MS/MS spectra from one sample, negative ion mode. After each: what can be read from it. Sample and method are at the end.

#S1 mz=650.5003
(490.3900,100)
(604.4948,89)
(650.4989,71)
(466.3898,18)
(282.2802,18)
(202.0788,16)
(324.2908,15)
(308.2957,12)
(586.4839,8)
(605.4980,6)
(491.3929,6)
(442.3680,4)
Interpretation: Tentative composition C38H68NO7-.
Annotated peaks: m/z 282.2802 C18H36NO- | m/z 308.2957 C20H38NO- | m/z 324.2908 C20H38NO2- | m/z 442.3680 C29H48NO2- | m/z 466.3898 C28H52NO4- (C10H16O3 lost) | m/z 490.3900 C30H52NO4- (C8H16O3 lost) | m/z 586.4839 C37H64NO4- (CH2O2 + H2O lost) | m/z 604.4948 C37H66NO5- (CH2O2 lost) | m/z 650.4989 C38H68NO7- (precursor)

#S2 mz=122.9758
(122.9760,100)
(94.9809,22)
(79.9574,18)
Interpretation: Ion C2H3O4S-, likely [M-H]- of C2H4O4S; structure open. Likely class: Organic sulfonic acids and derivatives.
Candidates for C2H4O4S [M-H]-, with the chance of each: Sulfoacetaldehyde, O=CCS(=O)(=O)O (48%) | oxirane-2-sulfonic acid, O=S(=O)(O)C1CO1 (4%) | other (48%)
Annotated peaks: m/z 94.9809 CH3O3S- (CO lost) | m/z 122.9760 C2H3O4S- (precursor)

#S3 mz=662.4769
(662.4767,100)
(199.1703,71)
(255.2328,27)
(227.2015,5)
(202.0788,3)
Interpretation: Ion C35H69NO8P-, likely [M-H]- of C35H70NO8P; structure open. Likely class: Glycerophospholipids.
Annotated peaks: m/z 199.1703 C12H23O2- | m/z 227.2015 C14H27O2- | m/z 255.2328 C16H31O2- | m/z 662.4767 C35H69NO8P- (precursor)

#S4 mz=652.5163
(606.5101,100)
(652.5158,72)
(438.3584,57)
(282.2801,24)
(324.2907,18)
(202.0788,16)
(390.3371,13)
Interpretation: Tentative composition C38H70NO7-.
Annotated peaks: m/z 282.2801 C18H36NO- | m/z 324.2907 C20H38NO2- | m/z 390.3371 C25H44NO2- | m/z 438.3584 C26H48NO4- | m/z 606.5101 C37H68NO5- (CH2O2 lost) | m/z 652.5158 C38H70NO7- (precursor)

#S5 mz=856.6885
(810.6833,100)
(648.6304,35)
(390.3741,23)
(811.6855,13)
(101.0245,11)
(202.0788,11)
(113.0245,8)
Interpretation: The ion is C49H94NO10-.
Annotated peaks: m/z 101.0245 C4H5O3- | m/z 113.0245 C5H5O3- | m/z 390.3741 C26H48NO- | m/z 648.6304 C42H82NO3- | m/z 810.6833 C48H92NO8- (CH2O2 lost)

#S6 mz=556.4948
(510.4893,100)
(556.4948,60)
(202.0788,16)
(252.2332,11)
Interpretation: The ion is C33H66NO5-.
Annotated peaks: m/z 252.2332 C16H30NO- | m/z 510.4893 C32H64NO3- (CH2O2 lost) | m/z 556.4948 C33H66NO5- (precursor)

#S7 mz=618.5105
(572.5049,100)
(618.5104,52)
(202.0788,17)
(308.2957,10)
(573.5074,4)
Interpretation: The ion is C38H68NO5-.
Annotated peaks: m/z 308.2957 C20H38NO- | m/z 572.5049 C37H66NO3- (CH2O2 lost) | m/z 618.5104 C38H68NO5- (precursor)

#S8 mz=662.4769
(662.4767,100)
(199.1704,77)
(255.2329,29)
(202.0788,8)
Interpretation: Ion C35H69NO8P-, likely [M-H]- of C35H70NO8P; structure open.
Annotated peaks: m/z 199.1704 C12H23O2- | m/z 255.2329 C16H31O2- | m/z 662.4767 C35H69NO8P- (precursor)

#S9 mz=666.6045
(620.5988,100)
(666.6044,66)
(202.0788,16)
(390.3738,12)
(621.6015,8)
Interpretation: The ion is C41H80NO5-.
Annotated peaks: m/z 390.3738 C26H48NO- | m/z 620.5988 C40H78NO3- (CH2O2 lost) | m/z 666.6044 C41H80NO5- (precursor)

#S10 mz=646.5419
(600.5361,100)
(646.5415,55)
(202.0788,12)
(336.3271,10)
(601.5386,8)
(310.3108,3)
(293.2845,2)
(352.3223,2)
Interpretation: Tentative composition C40H72NO5-.
Annotated peaks: m/z 336.3271 C22H42NO- | m/z 600.5361 C39H70NO3- (CH2O2 lost) | m/z 646.5415 C40H72NO5- (precursor)

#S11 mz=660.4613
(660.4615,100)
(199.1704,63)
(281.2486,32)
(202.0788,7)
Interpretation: Ion C35H67NO8P-, likely [M-H]- of C35H68NO8P; structure open. Likely class: Glycerophospholipids.
Annotated peaks: m/z 199.1704 C12H23O2- | m/z 281.2486 C18H33O2- | m/z 660.4615 C35H67NO8P- (precursor)

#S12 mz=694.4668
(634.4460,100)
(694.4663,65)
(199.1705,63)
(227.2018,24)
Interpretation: Ion C35H69NO10P-, likely [M+HCOO]- of C34H68NO8P; structure open. Likely class: Glycerophospholipids.
Annotated peaks: m/z 199.1705 C12H23O2- | m/z 227.2018 C14H27O2- | m/z 634.4460 C33H65NO8P- (C2H4O2 lost) | m/z 694.4663 C35H69NO10P- (precursor)

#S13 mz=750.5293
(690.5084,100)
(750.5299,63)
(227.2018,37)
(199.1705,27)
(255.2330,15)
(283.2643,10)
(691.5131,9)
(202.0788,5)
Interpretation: Lipid: PC 30:0 (C38H76NO8P, [M+HCOO]-).
Annotated peaks: m/z 199.1705 C12H23O2- | m/z 227.2018 C14H27O2- | m/z 255.2330 C16H31O2- | m/z 283.2643 C18H35O2- | m/z 690.5084 C37H73NO8P- (C2H4O2 lost) | m/z 750.5299 C39H77NO10P- (precursor)

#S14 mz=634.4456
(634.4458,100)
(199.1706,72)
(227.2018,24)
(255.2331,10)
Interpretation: Ion C33H65NO8P-, likely [M-H]- of C33H66NO8P; structure open. Likely class: Glycerophospholipids.
Annotated peaks: m/z 199.1706 C12H23O2- | m/z 227.2018 C14H27O2- | m/z 255.2331 C16H31O2- | m/z 634.4458 C33H65NO8P- (precursor)
